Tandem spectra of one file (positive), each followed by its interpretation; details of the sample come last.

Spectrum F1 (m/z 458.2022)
**30 to 70%** 87.044 [C4H7O2+]; 89.060 [C4H9O2+]; 127.076 [C7H11O2+]; 257.117; 285.112; 299.128 [C18H19O4+]; 313.143 [C19H21O4+]; 317.139 [C18H21O5+]; 327.122 [C19H19O5+]; 331.117 [C18H19O6+]; 331.155 [C19H23O5+]; 345.134 [C19H21O6+]; 359.149 [C20H23O6+ (CH9NO4 lost)]; 363.144 [C19H23O7+ (C2H9NO3 lost)]; 377.161 [C20H25O7+ (CH7NO3 lost)]; 387.140; 391.139 [C20H23O8+ (CH9NO2 lost)]; 409.151 [C20H25O9+ (CH7NO lost)]; 447.349
**over 70%** 117.055 [C5H9O3+]; 405.154 [C21H25O8+ (2 H2O + NH3 lost)]; 423.166 [C21H27O9+ (H2O + NH3 lost)]
Annotation?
C21H32NO10+; most likely C21H28O10 as [M+NH4]+. No structure assigned. tR 333 s.

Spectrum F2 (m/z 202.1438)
**up to 10%** 79.054 [C6H7+]; 81.070 [C6H9+]; 93.070 [C7H9+]; 100.076; 121.101; 124.112 [C8H14N+ (C2H6O3 lost)]; 128.107 [C7H14NO+ (C3H6O2 lost)]; 139.112; 152.107 [C9H14NO+ (CH6O2 lost)]; 171.102
**10 to 30%** 83.086 [C6H11+]; 107.086 [C8H11+ (C2H9NO3 lost)]; 114.091 [C6H12NO+ (C4H8O2 lost)]; 135.080 [C9H11O+ (CH9NO2 lost)]; 142.123 [C8H16NO+ (C2H4O2 lost)]; 153.091 [C9H13O2+ (CH7NO lost)]
**30 to 70%** 97.101 [C7H13+]; 125.096 [C8H13O+ (C2H7NO2 lost)]
**over 70%** 170.118 [C9H16NO2+ (CH4O lost)]; 184.170
What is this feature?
C10H20NO3+; most likely C10H19NO3 as [M+H]+. No structure assigned. Class: Fatty Acyls. tR 335 s.
Ranked candidates for C10H19NO3 [M+H]+: methyl 9-amino-9-oxononanoate, COC(=O)CCCCCCCC(N)=O (0.42); 10-amino-10-oxodecanoic acid, NC(=O)CCCCCCCCC(=O)O (0.03); 8-amino-3,6-dimethyl-8-oxooctanoic acid, CC(CCC(C)CC(=O)O)CC(N)=O (0.03); none of these (0.52)

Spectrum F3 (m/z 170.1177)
**up to 10%** 91.054 [C7H7+ (C2H9NO2 lost)]; 100.076 [C5H10NO+ (C4H6O lost)]; 110.068; 111.081 [C7H11O+ (C2H5NO lost)]; 128.071 [C6H10NO2+ (C3H6 lost)]; 138.001
**10 to 30%** 81.070 [C6H9+ (C3H7NO2 lost)]; 86.060 [C4H8NO+ (C5H8O lost)]; 93.070 [C7H9+ (C2H7NO2 lost)]; 100.112 [C6H14N+ (C3H2O2 lost)]; 109.101 [C8H13+ (CH3NO2 lost)]; 152.107 [C9H14NO+ (H2O lost)]; 153.091 [C9H13O2+ (NH3 lost)]
**30 to 70%** 79.054 [C6H7+ (C3H9NO2 lost)]; 83.086 [C6H11+ (C3H5NO2 lost)]; 124.112 [C8H14N+ (CH2O2 lost)]; 135.081 [C9H11O+ (H2O + NH3 lost)]; 142.123 [C8H16NO+ (CO lost)]
**over 70%** 97.101 [C7H13+ (C2H3NO2 lost)]; 107.086 [C8H11+ (CH5NO2 lost)]; 125.096 [C8H13O+ (CH3NO lost)]; 170.118 [C9H16NO2+ precursor]
What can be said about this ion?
Ion formula C9H16NO2+; adduct and structure open. May be an in-source fragment. Co-elutes with F2, which gives this ion as a fragment: possibly formed in the source. tR 335 s.

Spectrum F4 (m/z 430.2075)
**30 to 70%** 257.117; 271.132; 285.112 [C17H17O4+]; 289.107; 303.122 [C17H19O5+]; 317.102 [C17H17O6+]; 331.154 [C19H23O5+ (CH9NO4 lost)]; 335.112 [C17H19O7+ (C3H13NO2 lost)]; 335.149 [C18H23O6+ (C2H9NO3 lost)]; 345.134 [C19H21O6+ (CH11NO3 lost)]; 349.128 [C18H21O7+ (C2H11NO2 lost)]; 353.160 [C18H25O7+ (C2H7NO2 lost)]; 363.106; 367.136; 381.111; 381.159
**over 70%** 317.139 [C18H21O5+]; 349.166 [C19H25O6+ (CH7NO3 lost)]; 363.145 [C19H23O7+ (CH9NO2 lost)]; 377.162; 395.132; 395.171 [C20H27O8+ (H2O + NH3 lost)]
What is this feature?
C20H32NO9+; most likely C20H28O9 as [M+NH4]+. No structure assigned. tR 338 s.

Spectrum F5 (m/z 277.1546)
**up to 10%** 96.081 [C6H10N+]; 143.086; 154.086; 157.101 [C12H13+]; 161.096 [C11H13O+]; 171.081; 171.117 [C13H15+]; 185.096; 186.092; 186.128; 189.090; 190.087; 217.085; 217.121; 231.101
**10 to 30%** 136.076 [C8H10NO+]; 232.133 [C14H18NO2+ (CH3NO lost)]; 259.145 [C15H19N2O2+ (H2O lost)]; 260.128 [C15H18NO3+ (NH3 lost)]
**30 to 70%** 124.076 [C7H10NO+]
**over 70%** 214.123 [C14H16NO+ (CH5NO2 lost)]; 277.155 [C15H21N2O3+ precursor]
Annotation?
Ion formula C15H21N2O3+; adduct and structure open. tR 341 s.

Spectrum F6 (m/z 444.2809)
**10 to 30%** 87.044 [C4H7O2+]; 117.055 [C5H9O3+]; 177.112 [C8H17O4+]; 187.133 [C10H19O3+]; 331.118; 331.155; 349.129; 363.143; 377.118; 384.217; 391.132; 391.182; 395.131; 409.143; 427.252
**30 to 70%** 81.070 [C6H9+]; 99.081 [C6H11O+]; 143.107 [C8H15O2+]; 171.102 [C9H15O3+]; 209.202
**over 70%** 89.060 [C4H9O2+]; 133.086 [C6H13O3+]
What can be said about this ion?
C19H42NO10+; most likely C19H38O10 as [M+NH4]+. No structure assigned. tR 342 s.

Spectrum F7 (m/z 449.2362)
**up to 10%** 81.070 [C6H9+]; 105.070 [C8H9+]; 107.086 [C8H11+]; 109.065 [C7H9O+]; 119.085 [C9H11+]; 133.101 [C10H13+]; 135.081 [C9H11O+]; 157.102 [C12H13+]; 159.081 [C11H11O+]; 163.076 [C10H11O2+]; 177.091 [C11H13O2+]; 267.138; 311.128; 325.144; 357.171; 364.149; 371.148; 385.165; 396.177; 431.171; 447.348
**over 70%** 449.236 [C19H38NaO10+ precursor]
What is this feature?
C19H38NaO10+; most likely C19H38O10 as [M+Na]+. No structure assigned. Another ion of the same compound would help confirm this. tR 343 s.

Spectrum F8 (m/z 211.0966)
**up to 10%** 95.049 [C6H7O+]; 99.044 [C5H7O2+]; 105.070 [C8H9+]; 107.086 [C8H11+]; 109.065; 128.127; 129.130; 133.101 [C10H13+ (CH2O4 lost)]; 151.076 [C9H11O2+ (C2H4O2 lost)]; 175.148
**30 to 70%** 105.034 [C7H5O+]
**over 70%** 149.060 [C9H9O2+ (C2H6O2 lost)]
Best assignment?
Ion formula C11H15O4+; adduct and structure open. Class: Benzene and substituted derivatives. tR 343 s.

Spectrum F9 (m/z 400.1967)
**10 to 30%** 89.060 [C4H9O2+]; 127.075 [C7H11O2+]; 173.096 [C12H13O+]; 241.122 [C16H17O2+]; 259.133 [C16H19O3+]; 273.149 [C17H21O3+]; 291.122 [C16H19O5+]; 315.122 [C18H19O5+ (CH11NO3 lost)]; 329.138 [C19H21O5+ (H9NO3 lost)]; 337.128 [C17H21O7+ (C2H9NO lost)]; 347.186; 365.122
**30 to 70%** 287.128 [C17H19O4+]; 301.143 [C18H21O4+ (CH9NO4 lost)]; 305.138 [C17H21O5+ (C2H9NO3 lost)]; 319.154 [C18H23O5+ (CH7NO3 lost)]; 333.134 [C18H21O6+ (CH9NO2 lost)]; 337.165 [C18H25O6+ (CH5NO2 lost)]; 347.149 [C19H23O6+ (2 H2O + NH3 lost)]; 351.145 [C18H23O7+ (CH7NO lost)]; 383.173
**over 70%** 365.159 [C19H25O7+ (H2O + NH3 lost)]
Identity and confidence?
C19H30NO8+; most likely C19H26O8 as [M+NH4]+. No structure assigned. tR 344 s.

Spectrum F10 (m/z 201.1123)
**up to 10%** 79.054 [C6H7+]; 95.049; 97.065; 107.086; 109.065 [C7H9O+ (C3H8O3 lost)]; 109.101; 113.060 [C6H9O2+ (C4H8O2 lost)]; 119.086; 125.060 [C7H9O2+ (C3H8O2 lost)]; 127.076; 133.065 [C9H9O+ (CH8O3 lost)]; 141.055; 155.107; 173.096; 183.102 [C10H15O3+ (H2O lost)]
**10 to 30%** 81.070 [C6H9+]; 95.086 [C7H11+]; 105.070 [C8H9+ (C2H8O4 lost)]; 141.091 [C8H13O2+ (C2H4O2 lost)]; 169.086 [C9H13O3+ (CH4O lost)]
**over 70%** 123.081 [C8H11O+ (C2H6O3 lost)]; 151.076 [C9H11O2+ (CH6O2 lost)]
What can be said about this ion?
C10H17O4+; most likely C10H16O4 as [M+H]+. No structure assigned. tR 346 s.
Ranked candidates for C10H16O4 [M+H]+: COC(=O)C1C(CC=O)CC(O)C1C (0.13); COC(=O)C1CC2CCC1C(O)C2O (0.05); 2-(4-methoxycarbonylcyclohexyl)acetic acid, COC(=O)C1CCC(CC(=O)O)CC1 (0.04); methyl 5-(5-oxooxolan-2-yl)pentanoate, COC(=O)CCCCC1CCC(=O)O1 (0.03); none of these (0.75)

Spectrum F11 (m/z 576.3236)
**up to 10%** 87.044; 103.076 [C5H11O2+]; 147.102 [C7H15O3+]; 161.081 [C7H13O4+]; 210.205; 576.332
**10 to 30%** 89.060 [C4H9O2+]; 133.086 [C6H13O3+]; 209.202
**over 70%** 117.055 [C5H9O3+]
Best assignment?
C24H50NO14+; most likely C24H46O14 as [M+NH4]+. No structure assigned. Class: Carboxylic acids and derivatives. tR 347 s.
Ranked candidates for C24H46O14 [M+NH4]+: O=C(O)CCOCCOCCOCCOCCOCCOCCOCCOCCOCCOCCC(=O)O (0.24); COC(=O)COCCOCCOCCOCCOCCOCCOCCOCCOCCOCC(=O)OC (0.22); none of these (0.54)

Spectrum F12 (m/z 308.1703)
**up to 10%** 114.128; 119.070 [C5H11O3+]; 230.118; 248.128; 258.113; 262.145; 273.134 [C13H21O6+ (H2O + NH3 lost)]; 276.089; 290.105; 290.140; 290.177
**10 to 30%** 155.070 [C8H11O3+]; 169.086 [C9H13O3+]; 173.081 [C8H13O4+]; 187.097 [C9H15O4+]; 191.092 [C8H15O5+]; 205.107 [C9H17O5+]; 276.124
**30 to 70%** 83.049 [C5H7O+]; 105.055 [C4H9O3+]
**over 70%** 87.044 [C4H7O2+]; 101.060 [C5H9O2+]
Annotation?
C13H26NO7+; most likely C13H22O7 as [M+NH4]+. No structure assigned. tR 347 s.
Ranked candidates for C13H22O7 [M+NH4]+: COC(=O)CC(C)OC(=O)CC(C)OC(=O)CC(C)O (0.12); 3-[3-(4-hydroxybutanoyloxy)pentanoyloxy]butanoic acid, CCC(CC(=O)OC(C)CC(=O)O)OC(=O)CCCO (0.04); none of these (0.84)

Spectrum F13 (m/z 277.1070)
**10 to 30%** 121.065 [C8H9O+]; 123.044 [C7H7O2+]; 135.081 [C9H11O+]; 145.101 [C11H13+]; 157.101 [C12H13+]; 161.097 [C11H13O+]; 171.081 [C12H11O+]; 171.117 [C13H15+]; 173.097 [C12H13O+]; 183.065 [C9H11O4+ (C6H6O lost)]; 189.091 [C12H13O2+ (C3H4O3 lost)]; 199.112 [C14H15O+ (CH2O4 lost)]; 203.106 [C13H15O2+ (C2H2O3 lost)]; 213.091 [C14H13O2+ (CH2O2 + H2O lost)]; 217.119; 231.102 [C14H15O3+ (CH2O2 lost)]; 231.137; 259.096 [C15H15O4+ (H2O lost)]; 259.135; 277.107 [C15H17O5+ precursor]
**30 to 70%** 217.086 [C13H13O3+ (C2H4O2 lost)]
**over 70%** 121.029 [C7H5O2+]
Best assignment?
Ion formula C15H17O5+; adduct and structure open. tR 348 s.

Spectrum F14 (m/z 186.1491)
**up to 10%** 79.054; 81.070 [C6H9+]; 95.049; 100.076 [C5H10NO+ (C5H10O lost)]; 112.076; 112.112 [C7H14N+ (C3H6O2 lost)]; 124.112; 136.112 [C9H14N+ (CH6O2 lost)]
**10 to 30%** 91.054 [C7H7+ (C3H13NO2 lost)]; 93.070 [C7H9+ (C3H11NO2 lost)]; 134.097 [C9H12N+ (CH8O2 lost)]
**30 to 70%** 119.086 [C9H11+ (CH9NO2 lost)]; 154.123 [C9H16NO+ (CH4O lost)]
**over 70%** 95.086 [C7H11+ (C3H9NO2 lost)]; 109.101 [C8H13+ (C2H7NO2 lost)]; 137.096 [C9H13O+ (CH7NO lost)]; 186.149 [C10H20NO2+ precursor]
Best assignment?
Ion formula C10H20NO2+; adduct and structure open. tR 348 s.

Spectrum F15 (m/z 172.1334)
**up to 10%** 81.070 [C6H9+ (C3H9NO2 lost)]; 83.086 [C6H11+ (C3H7NO2 lost)]; 91.054; 95.086 [C7H11+ (C2H7NO2 lost)]; 111.081; 119.086 [C9H11+ (2 H2O + NH3 lost)]; 137.096 [C9H13O+ (H2O + NH3 lost)]
**10 to 30%** 155.107 [C9H15O2+ (NH3 lost)]
**over 70%** 109.101 [C8H13+ (CH5NO2 lost)]
Which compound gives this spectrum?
C9H18NO2+; most likely C9H14O2 as [M+NH4]+. No structure assigned. tR 348 s.

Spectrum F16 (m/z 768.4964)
**up to 10%** 81.070 [C6H9+]; 113.096; 131.070 [C6H11O3+]; 187.133 [C10H19O3+]; 231.159; 447.347
**10 to 30%** 87.044 [C4H7O2+]; 99.081 [C6H11O+]; 143.107 [C8H15O2+]; 177.112 [C8H17O4+]
**30 to 70%** 133.086 [C6H13O3+]
**over 70%** 89.060 [C4H9O2+]
Best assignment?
C34H74NO17+; most likely C34H70O17 as [M+NH4]+. No structure assigned. Class: Organooxygen compounds. tR 350 s.
Ranked candidates for C34H70O17 [M+NH4]+: CCC(CO)(COCCOCCOCCOCCOCCOCCOCCO)COCCOCCOCCOCCOCCOCCOCCO (in silico) (0.07); CCC(COCCOCCOCCOCCO)(COCCOCCOCCOCCOCCO)COCCOCCOCCOCCOCCO (in silico) (0.04); none of these (0.89)

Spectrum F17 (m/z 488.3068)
**up to 10%** 79.054; 83.086; 135.065; 151.096; 171.102; 195.123; 231.159 [C12H23O4+]; 337.224; 375.146; 421.148; 447.347; 453.173
**10 to 30%** 81.070 [C6H9+]; 87.044 [C4H7O2+]; 177.112 [C8H17O4+]; 187.133 [C10H19O3+]; 471.281 [C21H43O11+ (NH3 lost)]
**30 to 70%** 99.081 [C6H11O+]; 133.086 [C6H13O3+]; 143.107 [C8H15O2+]
**over 70%** 89.060 [C4H9O2+]; 117.055 [C5H9O3+]
Best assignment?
C21H46NO11+; most likely C21H42O11 as [M+NH4]+. No structure assigned. tR 350 s.

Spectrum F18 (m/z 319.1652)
**up to 10%** 122.060 [C7H8NO+]; 124.076 [C7H10NO+]; 129.018; 150.055 [C8H8NO2+]; 184.097 [C9H14NO3+]
**10 to 30%** 196.097 [C10H14NO3+]; 287.138 [C16H19N2O3+ (CH4O lost)]
**30 to 70%** 136.076 [C8H10NO+]; 152.071 [C8H10NO2+]
**over 70%** 164.071 [C9H10NO2+]
What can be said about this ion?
C17H23N2O4+; most likely C17H22N2O4 as [M+H]+. No structure assigned. tR 353 s.

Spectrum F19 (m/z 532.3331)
**up to 10%** 81.070 [C6H9+]; 131.071; 143.107 [C8H15O2+]; 161.081 [C7H13O4+]; 179.092; 239.149 [C10H23O6+]; 283.175 [C12H27O7+]; 447.348
**10 to 30%** 87.044 [C4H7O2+]; 177.113 [C8H17O4+]; 187.133 [C10H19O3+]; 515.307 [C23H47O12+ (NH3 lost)]
**30 to 70%** 89.060 [C4H9O2+]; 99.081 [C6H11O+]; 133.086 [C6H13O3+]
**over 70%** 117.055 [C5H9O3+]
What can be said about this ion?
C23H50NO12+; most likely C23H46O12 as [M+NH4]+. No structure assigned. tR 354 s.

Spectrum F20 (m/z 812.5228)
**up to 10%** 81.070 [C6H9+]; 131.070; 143.107 [C8H15O2+]; 187.133 [C10H19O3+]; 231.160 [C12H23O4+]; 447.348
**10 to 30%** 87.044 [C4H7O2+]; 99.081 [C6H11O+]; 177.113 [C8H17O4+]
**over 70%** 89.060 [C4H9O2+]; 133.086 [C6H13O3+]
Which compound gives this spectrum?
C36H78NO18+; most likely C36H74O18 as [M+NH4]+. No structure assigned. Class: Organooxygen compounds. tR 354 s.
Ranked candidates for C36H74O18 [M+NH4]+: CCC(COCCOCCOCCOCCOCCO)(COCCOCCOCCOCCOCCO)COCCOCCOCCOCCOCCO (0.30); CCC(COCCOCCOCCOCCO)(COCCOCCOCCOCCO)COCCOCCOCCOCCOCCOCCOCCO (in silico) (0.05); CCC(CO)(COCCOCCOCCOCCOCCOCCOCCO)COCCOCCOCCOCCOCCOCCOCCOCCO (in silico) (0.04); none of these (0.61)

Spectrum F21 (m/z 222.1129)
**up to 10%** 115.076 [C6H11O2+]; 121.065 [C8H9O+]; 122.096 [C8H12N+]; 130.065; 136.076; 190.086 [C11H12NO2+ (CH4O lost)]; 204.101; 204.139
**10 to 30%** 162.091 [C10H12NO+ (C2H4O2 lost)]; 208.097 [C11H14NO3+ (CH2 lost)]
**30 to 70%** 222.113 [C12H16NO3+ precursor]
**over 70%** 105.070 [C8H9+]; 148.076 [C9H10NO+ (C3H6O2 lost)]
Identity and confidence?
C12H16NO3+; most likely C12H15NO3 as [M+H]+. No structure assigned. Class: Fatty Acyls. tR 355 s.
Ranked candidates for C12H15NO3 [M+H]+: methyl 3-oxo-3-(2-phenylethylamino)propanoate, COC(=O)CC(=O)NCCc1ccccc1 (0.18); O=C(O)CCC(=O)NCCc1ccccc1 (0.04); none of these (0.78)

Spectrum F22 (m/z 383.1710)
**30 to 70%** 109.065 [C7H9O+]; 119.086 [C9H11+]; 157.101 [C12H13+]; 166.059; 189.091 [C12H13O2+]; 199.112 [C14H15O+]; 217.123 [C14H17O2+]; 227.108; 241.122 [C16H17O2+]; 245.118 [C15H17O3+]; 259.134 [C16H19O3+]; 273.115; 301.143 [C18H21O4+ (CH6O4 lost)]; 347.149 [C19H23O6+ (2 H2O lost)]; 348.152
**over 70%** 165.055 [C9H9O3+]; 173.096 [C12H13O+]; 287.128 [C17H19O4+ (C2H8O4 lost)]; 305.138 [C17H21O5+ (C2H6O3 lost)]; 319.154 [C18H23O5+ (CH2O2 + H2O lost)]; 365.160 [C19H25O7+ (H2O lost)]; 383.169 [C19H27O8+ precursor]
Annotation?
C19H27O8+; most likely C19H26O8 as [M+H]+. No structure assigned. tR 355 s.

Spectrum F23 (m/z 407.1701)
**up to 10%** 81.070 [C6H9+]; 90.063; 99.044 [C5H7O2+]; 131.070; 134.089; 143.107 [C8H15O2+]; 187.133; 195.122; 241.123; 297.149; 329.140; 343.156; 375.150; 389.157
**10 to 30%** 87.044 [C4H7O2+]; 99.080 [C6H11O+]; 177.112 [C8H17O4+]; 407.170 [C21H27O8+ precursor]
**30 to 70%** 133.086 [C6H13O3+]
**over 70%** 89.060 [C4H9O2+]
Best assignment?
Ion formula C21H27O8+; adduct and structure open. tR 356 s.

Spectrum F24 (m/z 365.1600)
**10 to 30%** 157.102 [C12H13+]; 171.117 [C13H15+]; 199.112 [C14H15O+]; 213.127 [C15H17O+]; 227.108 [C15H15O2+]; 241.122 [C16H17O2+]; 255.138 [C17H19O2+]; 259.132 [C16H19O3+]; 269.118 [C17H17O3+ (C2H8O4 lost)]; 273.150 [C17H21O3+ (C2H4O4 lost)]; 283.134 [C18H19O3+ (CH6O4 lost)]; 301.115; 305.140 [C17H21O5+ (C2H4O2 lost)]; 329.138 [C19H21O5+ (2 H2O lost)]; 329.175; 333.139; 347.186
**30 to 70%** 99.044 [C5H7O2+]; 287.128 [C17H19O4+ (C2H6O3 lost)]; 301.144 [C18H21O4+ (CH2O2 + H2O lost)]; 347.150 [C19H23O6+ (H2O lost)]
**over 70%** 365.159 [C19H25O7+ precursor]
What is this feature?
Ion formula C19H25O7+; adduct and structure open. tR 357 s.

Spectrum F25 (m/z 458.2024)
**10 to 30%** 83.049 [C5H7O+]; 101.060 [C5H9O2+]; 131.071 [C6H11O3+]; 285.112; 299.128 [C18H19O4+]; 317.139 [C18H21O5+]; 331.117 [C18H19O6+]; 373.128 [C20H21O7+ (CH11NO3 lost)]; 447.349
**30 to 70%** 87.044 [C4H7O2+]; 103.075 [C5H11O2+]; 117.055 [C5H9O3+]; 147.102 [C7H15O3+]; 345.134 [C19H21O6+]; 363.144 [C19H23O7+ (C2H9NO3 lost)]; 377.161 [C20H25O7+ (CH7NO3 lost)]; 391.139 [C20H23O8+ (CH9NO2 lost)]; 405.148; 409.149 [C20H25O9+ (CH7NO lost)]; 423.164 [C21H27O9+ (H2O + NH3 lost)]
**over 70%** 89.060 [C4H9O2+]; 133.086 [C6H13O3+]
Which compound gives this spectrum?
C21H32NO10+; most likely C21H28O10 as [M+NH4]+. No structure assigned. tR 357 s.

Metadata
Species named by the depositors: Coral reef
Preparation in this study: Solid-phase extraction of dissolved organic matter from seawater incubations; LC-MS/MS on Q Exactive; feature-based molecular networking with MZmine2.
Run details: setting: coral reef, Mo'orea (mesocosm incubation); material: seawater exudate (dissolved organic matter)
Dataset: IIN - Coral Reef Metabolites Moorea
